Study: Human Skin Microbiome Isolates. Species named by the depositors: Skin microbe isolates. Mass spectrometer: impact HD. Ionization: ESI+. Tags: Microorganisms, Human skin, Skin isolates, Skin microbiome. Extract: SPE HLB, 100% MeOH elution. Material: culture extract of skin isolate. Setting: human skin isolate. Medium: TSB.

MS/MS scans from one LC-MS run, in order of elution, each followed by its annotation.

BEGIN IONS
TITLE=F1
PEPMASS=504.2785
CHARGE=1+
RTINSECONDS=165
70.030 16
84.012 18 C3HFN2+•
84.048 9
86.028 10
86.064 26
101.041 21 C5H6FO+
110.042 10
116.042 27
120.053 100
121.056 10
129.076 42
132.054 10
143.093 8 C5H11N4O+
155.057 11
171.054 15 C8H5N5+•
189.067 17
222.105 11 C8H14F2N3O2+
226.101 49 C7H14F2N3O3+
227.086 41 C18H11+
229.136 14 C8H19F2N2O3+
230.121 14 C9H14F2N5+
233.148 60
234.151 10
240.119 18
261.144 19 C17H19F2+
263.125 9 C16H17F2O+
369.183 9
387.195 16 C21H26FN3O3+•
END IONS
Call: Level 4: C26H35F2N5O3 | [M+H]+.

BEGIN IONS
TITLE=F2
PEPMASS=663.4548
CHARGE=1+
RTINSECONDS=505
226.936 3
383.132 15
439.199 35
440.201 12
495.263 100
496.265 31
497.268 8
551.328 59 C34H48O4P+
552.329 29
553.336 6
607.391 33 C38H56O4P+
608.392 11
661.350 3
661.472 3
663.453 10 precursor
END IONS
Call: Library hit: Tris(2,4-di-tert-butylphenyl)phosphate; C42H63O4P; [M+H]+; C(C)(C)(C)c1cc(C(C)(C)C)ccc1OP(=O)(Oc1ccc(C(C)(C)C)cc1C(C)(C)C)Oc1ccc(C(C)(C)C)cc1C(C)(C)C.
